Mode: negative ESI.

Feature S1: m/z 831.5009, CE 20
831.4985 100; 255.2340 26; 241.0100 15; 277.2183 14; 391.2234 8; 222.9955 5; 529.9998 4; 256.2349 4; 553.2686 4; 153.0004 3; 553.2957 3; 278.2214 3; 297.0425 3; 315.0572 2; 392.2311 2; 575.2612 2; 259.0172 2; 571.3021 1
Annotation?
phosphatidylinositol; PI 16:0_18:3; C43H77O13P; [M-H]-. Chain lengths come from the fragments; sn-positions and double-bond positions are open. Retention time: 216 s.
Peak formulas, by exact mass: m/z 255.2340 C16H31O2-; m/z 277.2183 C18H29O2-; m/z 297.0425 C16H9O6-; m/z 391.2234 C19H36O6P-; m/z 571.3021 C29H48O9P-; m/z 575.2612 C27H44O11P-; m/z 831.4985 precursor

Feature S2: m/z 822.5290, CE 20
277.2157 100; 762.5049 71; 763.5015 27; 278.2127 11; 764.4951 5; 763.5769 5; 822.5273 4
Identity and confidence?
[M+HCOO]- of PC 18:3_18:3, C44H76NO8P (rule-based lipid annotation). Retention time: 220 s.
Peak formulas, by exact mass: m/z 277.2157 C18H29O2-; m/z 278.2127 C17H28NO2-; m/z 762.5049 C43H73NO8P- (C2H4O2 lost); m/z 822.5273 precursor

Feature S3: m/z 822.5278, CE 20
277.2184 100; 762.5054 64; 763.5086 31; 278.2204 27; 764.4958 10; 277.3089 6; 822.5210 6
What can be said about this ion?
Head-group and chain ions give phosphatidylcholine: PC 18:3_18:3, C44H76NO8P, [M+HCOO]-. Double-bond positions are not determined. Retention time: 218 s.
Peak formulas, by exact mass: m/z 277.2184 C18H29O2-; m/z 762.5054 C43H73NO8P- (C2H4O2 lost); m/z 822.5210 precursor

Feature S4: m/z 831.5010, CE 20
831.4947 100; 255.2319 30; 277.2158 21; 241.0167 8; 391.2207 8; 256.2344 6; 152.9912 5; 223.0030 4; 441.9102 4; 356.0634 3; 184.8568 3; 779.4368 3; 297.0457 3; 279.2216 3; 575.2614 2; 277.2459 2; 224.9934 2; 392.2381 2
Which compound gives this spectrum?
C43H77O13P, [M-H]-: PI 16:0_18:3 or an isomer (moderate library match). (phosphatidylinositol). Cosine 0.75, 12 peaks. Retention time: 217 s.
Peak formulas, by exact mass: m/z 255.2319 C16H31O2-; m/z 277.2158 C18H29O2-; m/z 831.4947 precursor

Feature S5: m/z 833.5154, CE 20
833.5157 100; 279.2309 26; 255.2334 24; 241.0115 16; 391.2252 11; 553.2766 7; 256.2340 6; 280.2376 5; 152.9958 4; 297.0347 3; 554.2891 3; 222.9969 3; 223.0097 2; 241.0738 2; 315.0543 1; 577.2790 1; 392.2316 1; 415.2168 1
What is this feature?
Head-group and chain ions give phosphatidylinositol: PI 16:0_18:2, C43H79O13P, [M-H]-. Double-bond positions are not determined. Retention time: 222 s.
Peak formulas, by exact mass: m/z 152.9958 C3H6O5P-; m/z 223.0097 C6H7O9-; m/z 241.0115 C6H10O8P-; m/z 241.0738 C11H13O6-; m/z 255.2334 C16H31O2-; m/z 553.2766 C25H46O11P-; m/z 577.2790 C27H46O11P-; m/z 833.5157 precursor

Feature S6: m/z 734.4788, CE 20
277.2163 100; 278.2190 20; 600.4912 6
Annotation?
Lipid: PE 18:3_18:3 (C41H70NO8P, [M-H]-). Chain lengths come from the fragments; sn-positions and double-bond positions are open. Retention time: 219 s.
Peak formulas, by exact mass: m/z 277.2163 C18H29O2-

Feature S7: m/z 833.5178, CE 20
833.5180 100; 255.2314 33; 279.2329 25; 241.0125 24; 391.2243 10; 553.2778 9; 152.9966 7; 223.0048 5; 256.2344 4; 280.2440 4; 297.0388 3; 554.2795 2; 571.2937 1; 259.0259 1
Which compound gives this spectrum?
phosphatidylinositol; PI 16:0_18:2; C43H79O13P; [M-H]-. Double-bond positions are not determined. Retention time: 224 s.
Peak formulas, by exact mass: m/z 152.9966 C3H6O5P-; m/z 241.0125 C6H10O8P-; m/z 255.2314 C16H31O2-; m/z 259.0259 C13H7O6-; m/z 279.2329 C18H31O2-; m/z 391.2243 C19H36O6P-; m/z 553.2778 C25H46O11P-; m/z 571.2937 C25H48O12P-; m/z 833.5180 precursor

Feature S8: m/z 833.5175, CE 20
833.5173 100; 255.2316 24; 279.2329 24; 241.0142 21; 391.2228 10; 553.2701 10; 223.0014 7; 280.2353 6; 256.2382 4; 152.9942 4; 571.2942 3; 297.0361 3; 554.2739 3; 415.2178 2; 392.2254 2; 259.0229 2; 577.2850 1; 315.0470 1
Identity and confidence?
Level 3: PI 16:0_18:2 | C43H79O13P | [M-H]-. Retention time: 225 s.
Peak formulas, by exact mass: m/z 223.0014 C6H8O7P-; m/z 255.2316 C16H31O2-; m/z 259.0229 C6H12O9P-; m/z 279.2329 C18H31O2-; m/z 571.2942 C25H48O12P-; m/z 833.5173 precursor

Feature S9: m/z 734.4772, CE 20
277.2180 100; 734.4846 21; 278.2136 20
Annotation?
[M-H]- of PE 18:3_18:3, C41H70NO8P (rule-based lipid annotation). Retention time: 220 s.
Peak formulas, by exact mass: m/z 277.2180 C18H29O2-; m/z 278.2136 C17H28NO2-; m/z 734.4846 precursor

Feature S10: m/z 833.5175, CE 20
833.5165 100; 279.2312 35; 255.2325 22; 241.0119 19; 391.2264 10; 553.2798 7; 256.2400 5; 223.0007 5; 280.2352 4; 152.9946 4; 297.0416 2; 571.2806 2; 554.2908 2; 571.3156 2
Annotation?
Lipid: PI 16:0_18:2 (C43H79O13P, [M-H]-). Retention time: 225 s.
Peak formulas, by exact mass: m/z 223.0007 C6H8O7P-; m/z 241.0119 C6H10O8P-; m/z 255.2325 C16H31O2-; m/z 279.2312 C18H31O2-; m/z 297.0416 C16H9O6-; m/z 553.2798 C25H46O11P-; m/z 833.5165 precursor

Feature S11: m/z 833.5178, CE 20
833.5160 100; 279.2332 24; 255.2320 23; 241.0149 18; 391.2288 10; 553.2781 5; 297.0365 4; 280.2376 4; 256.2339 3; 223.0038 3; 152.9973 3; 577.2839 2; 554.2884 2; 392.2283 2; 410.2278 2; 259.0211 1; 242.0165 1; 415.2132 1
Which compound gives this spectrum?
Head-group and chain ions give phosphatidylinositol: PI 16:0_18:2, C43H79O13P, [M-H]-. Chain lengths come from the fragments; sn-positions and double-bond positions are open. Retention time: 224 s.
Peak formulas, by exact mass: m/z 152.9973 C3H6O5P-; m/z 255.2320 C16H31O2-; m/z 279.2332 C18H31O2-; m/z 553.2781 C25H46O11P-; m/z 833.5160 precursor

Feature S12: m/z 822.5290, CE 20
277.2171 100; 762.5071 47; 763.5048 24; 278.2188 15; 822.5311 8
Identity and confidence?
PC 18:3_18:3, C44H76NO8P, [M+HCOO]-; phosphatidylcholine by its class-specific fragments. Retention time: 221 s.
Peak formulas, by exact mass: m/z 277.2171 C18H29O2-; m/z 762.5071 C43H73NO8P- (C2H4O2 lost); m/z 822.5311 precursor

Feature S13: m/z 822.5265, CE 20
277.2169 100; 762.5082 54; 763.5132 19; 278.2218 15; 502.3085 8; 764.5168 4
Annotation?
Level 3: PC 18:3_18:3 | C44H76NO8P | [M+HCOO]-. Retention time: 217 s.
Peak formulas, by exact mass: m/z 277.2169 C18H29O2-; m/z 502.3085 C29H45NO4P-; m/z 762.5082 C43H73NO8P- (C2H4O2 lost)

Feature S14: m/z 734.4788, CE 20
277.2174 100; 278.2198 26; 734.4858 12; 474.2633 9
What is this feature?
Lipid: PE 18:3_18:3 (C41H70NO8P, [M-H]-). Retention time: 219 s.
Peak formulas, by exact mass: m/z 277.2174 C18H29O2-; m/z 474.2633 C23H41NO7P-; m/z 734.4858 precursor

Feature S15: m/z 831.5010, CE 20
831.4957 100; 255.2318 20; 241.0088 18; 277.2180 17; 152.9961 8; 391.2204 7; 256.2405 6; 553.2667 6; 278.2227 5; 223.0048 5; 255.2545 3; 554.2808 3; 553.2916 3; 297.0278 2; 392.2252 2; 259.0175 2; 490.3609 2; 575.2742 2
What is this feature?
Unassigned. Retention time: 216 s.

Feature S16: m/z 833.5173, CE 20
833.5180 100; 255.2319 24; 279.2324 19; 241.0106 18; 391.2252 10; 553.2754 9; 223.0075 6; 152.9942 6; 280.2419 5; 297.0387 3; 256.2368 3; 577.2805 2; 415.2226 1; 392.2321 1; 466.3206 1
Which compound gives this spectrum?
[M-H]- of PI 16:0_18:2, C43H79O13P (rule-based lipid annotation). Retention time: 225 s.
Peak formulas, by exact mass: m/z 241.0106 C6H10O8P-; m/z 255.2319 C16H31O2-; m/z 279.2324 C18H31O2-; m/z 553.2754 C25H46O11P-; m/z 577.2805 C27H46O11P-; m/z 833.5180 precursor

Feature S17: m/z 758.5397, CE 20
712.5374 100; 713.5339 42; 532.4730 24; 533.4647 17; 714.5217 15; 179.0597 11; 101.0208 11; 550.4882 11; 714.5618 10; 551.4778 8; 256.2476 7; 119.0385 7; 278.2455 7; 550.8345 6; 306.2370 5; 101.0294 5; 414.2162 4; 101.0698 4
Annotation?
Ion formula C41H76NO11-; adduct and structure open. Class: Sphingolipids. Retention time: 226 s.
Peak formulas, by exact mass: m/z 414.2162 C20H32NO8-; m/z 532.4730 C34H62NO3-; m/z 550.4882 C34H64NO4-; m/z 712.5374 C40H74NO9- (CH2O2 lost); m/z 714.5217 C39H72NO10- (C2H4O lost)

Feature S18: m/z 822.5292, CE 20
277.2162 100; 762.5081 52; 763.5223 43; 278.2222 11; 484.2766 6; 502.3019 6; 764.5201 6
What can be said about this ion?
[M+HCOO]- of PC 18:3_18:3, C44H76NO8P (rule-based lipid annotation). Retention time: 219 s.
Peak formulas, by exact mass: m/z 277.2162 C18H29O2-; m/z 762.5081 C43H73NO8P- (C2H4O2 lost); m/z 764.5201 C43H75NO8P- (C2H2O2 lost)

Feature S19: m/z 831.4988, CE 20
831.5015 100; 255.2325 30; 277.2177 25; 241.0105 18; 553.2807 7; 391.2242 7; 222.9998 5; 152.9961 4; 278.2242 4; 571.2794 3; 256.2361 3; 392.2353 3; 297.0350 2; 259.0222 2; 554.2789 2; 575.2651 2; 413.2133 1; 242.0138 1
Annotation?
Level 3: PI 16:0_18:3 | C43H77O13P | [M-H]-. Double-bond positions are not determined. Retention time: 214 s.
Peak formulas, by exact mass: m/z 152.9961 C3H6O5P-; m/z 222.9998 C6H8O7P-; m/z 241.0105 C6H10O8P-; m/z 255.2325 C16H31O2-; m/z 259.0222 C6H12O9P-; m/z 277.2177 C18H29O2-; m/z 391.2242 C19H36O6P-; m/z 553.2807 C25H46O11P-; m/z 575.2651 C27H44O11P-; m/z 831.5015 precursor

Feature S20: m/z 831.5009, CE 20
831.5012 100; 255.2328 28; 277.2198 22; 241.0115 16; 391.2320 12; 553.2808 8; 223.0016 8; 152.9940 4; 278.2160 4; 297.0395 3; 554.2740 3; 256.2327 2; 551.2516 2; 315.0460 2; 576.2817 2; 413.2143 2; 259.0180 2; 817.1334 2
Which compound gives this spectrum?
Level 3: PI 16:0_18:3 | C43H77O13P | [M-H]-. Retention time: 215 s.
Peak formulas, by exact mass: m/z 223.0016 C6H8O7P-; m/z 241.0115 C6H10O8P-; m/z 255.2328 C16H31O2-; m/z 277.2198 C18H29O2-; m/z 391.2320 C19H35O8-; m/z 413.2143 C28H29O3-; m/z 553.2808 C25H46O11P-; m/z 831.5012 precursor

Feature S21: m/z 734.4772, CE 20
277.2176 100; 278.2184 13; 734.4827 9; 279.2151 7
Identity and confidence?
C41H69NO8P-; most likely C41H70NO8P as [M-H]-. No structure assigned. Class: Glycerophospholipids. Retention time: 220 s.
Peak formulas, by exact mass: m/z 277.2176 C18H29O2-; m/z 734.4827 precursor

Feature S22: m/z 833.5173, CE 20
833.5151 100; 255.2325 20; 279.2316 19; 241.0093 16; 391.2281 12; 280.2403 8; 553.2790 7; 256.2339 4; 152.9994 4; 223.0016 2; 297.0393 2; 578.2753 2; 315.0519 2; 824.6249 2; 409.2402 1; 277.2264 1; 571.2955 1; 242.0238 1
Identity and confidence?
Ion formula C43H78O13P-; adduct and structure open. Class: Glycerophospholipids. Retention time: 225 s.
Peak formulas, by exact mass: m/z 223.0016 C6H8O7P-; m/z 255.2325 C16H31O2-; m/z 279.2316 C18H31O2-; m/z 315.0519 C16H11O7-; m/z 409.2402 C26H33O4-; m/z 553.2790 C25H46O11P-; m/z 833.5151 precursor

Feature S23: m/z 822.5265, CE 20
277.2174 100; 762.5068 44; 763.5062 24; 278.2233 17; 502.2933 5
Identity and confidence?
PC 18:3_18:3, C44H76NO8P, [M+HCOO]-; phosphatidylcholine by its class-specific fragments. Chain lengths come from the fragments; sn-positions and double-bond positions are open. Retention time: 216 s.
Peak formulas, by exact mass: m/z 277.2174 C18H29O2-; m/z 502.2933 C25H45NO7P-; m/z 762.5068 C43H73NO8P- (C2H4O2 lost)

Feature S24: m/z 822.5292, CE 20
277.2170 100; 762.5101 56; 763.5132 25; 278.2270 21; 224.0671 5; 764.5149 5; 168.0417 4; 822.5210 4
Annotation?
Fragments are those of a phosphatidylcholine. Mass fits PC 18:3_18:3, C44H76NO8P, as [M+HCOO]-. Retention time: 219 s.
Peak formulas, by exact mass: m/z 277.2170 C18H29O2-; m/z 762.5101 C43H73NO8P- (C2H4O2 lost); m/z 822.5210 precursor

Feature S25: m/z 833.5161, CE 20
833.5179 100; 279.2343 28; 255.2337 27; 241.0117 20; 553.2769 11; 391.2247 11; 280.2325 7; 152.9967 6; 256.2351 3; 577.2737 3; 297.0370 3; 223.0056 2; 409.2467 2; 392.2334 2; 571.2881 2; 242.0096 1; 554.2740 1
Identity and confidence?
Fragments are those of a phosphatidylinositol. Mass fits PI 16:0_18:2, C43H79O13P, as [M-H]-. Double-bond positions are not determined. Retention time: 223 s.
Peak formulas, by exact mass: m/z 152.9967 C3H6O5P-; m/z 241.0117 C6H10O8P-; m/z 255.2337 C16H31O2-; m/z 279.2343 C18H31O2-; m/z 391.2247 C19H36O6P-; m/z 409.2467 C19H37O9-; m/z 553.2769 C25H46O11P-; m/z 571.2881 C25H48O12P-; m/z 833.5179 precursor

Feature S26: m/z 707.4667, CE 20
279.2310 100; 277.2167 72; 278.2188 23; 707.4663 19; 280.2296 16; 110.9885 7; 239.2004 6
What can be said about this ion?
C40H68O8P-; most likely C40H69O8P as [M-H]-. No structure assigned. Class: Glycerophospholipids. Retention time: 221 s.
Peak formulas, by exact mass: m/z 239.2004 C15H27O2-; m/z 277.2167 C18H29O2-; m/z 279.2310 C18H31O2-
Candidates for C40H69O8P [M-H]-, with the chance of each: CCCCCC=CCC=CCC=CCCCCC(=O)OCC(COP(=O)(O)OC)OC(=O)CCCCCCCC=CCC=CCCCCC (in silico) 0.16; something else 0.84

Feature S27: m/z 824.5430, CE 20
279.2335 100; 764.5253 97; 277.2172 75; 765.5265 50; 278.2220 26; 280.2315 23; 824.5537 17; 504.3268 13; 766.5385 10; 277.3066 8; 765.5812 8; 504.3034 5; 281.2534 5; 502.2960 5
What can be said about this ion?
[M+HCOO]- of PC 18:2_18:3, C44H78NO8P (rule-based lipid annotation). Retention time: 228 s.
Peak formulas, by exact mass: m/z 277.2172 C18H29O2-; m/z 279.2335 C18H31O2-; m/z 502.2960 C25H45NO7P-; m/z 504.3268 C29H47NO4P-; m/z 764.5253 C43H75NO8P- (C2H4O2 lost); m/z 766.5385 C43H77NO8P- (C2H2O2 lost); m/z 824.5537 precursor

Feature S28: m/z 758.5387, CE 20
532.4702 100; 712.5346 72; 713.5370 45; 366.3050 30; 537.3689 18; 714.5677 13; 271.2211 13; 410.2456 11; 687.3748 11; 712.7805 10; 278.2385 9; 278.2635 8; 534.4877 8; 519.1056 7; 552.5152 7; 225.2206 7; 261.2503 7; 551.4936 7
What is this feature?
Ion formula C41H76NO11-; adduct and structure open. Retention time: 226 s.
Peak formulas, by exact mass: m/z 534.4877 C34H64NO3-; m/z 552.5152 C38H66NO-; m/z 712.5346 C40H74NO9- (CH2O2 lost)

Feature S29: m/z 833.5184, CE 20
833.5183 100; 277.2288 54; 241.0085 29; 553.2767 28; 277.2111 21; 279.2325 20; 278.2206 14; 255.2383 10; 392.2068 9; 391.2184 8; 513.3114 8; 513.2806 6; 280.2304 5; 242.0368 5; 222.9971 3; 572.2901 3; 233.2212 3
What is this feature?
Ion formula C43H78O13P-; adduct and structure open. Class: Glycerophospholipids. Retention time: 228 s.
Peak formulas, by exact mass: m/z 279.2325 C18H31O2-; m/z 513.2806 C23H46O10P-; m/z 513.3114 C27H45O9-; m/z 553.2767 C25H46O11P-; m/z 833.5183 precursor

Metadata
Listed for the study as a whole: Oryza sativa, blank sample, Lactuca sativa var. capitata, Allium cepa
Mass spectrometer: Waters Xevo G2 Q-Tof
Run details: organism: Citrullus lanatus subsp. Vulgaris; tissue: pericarp
Title: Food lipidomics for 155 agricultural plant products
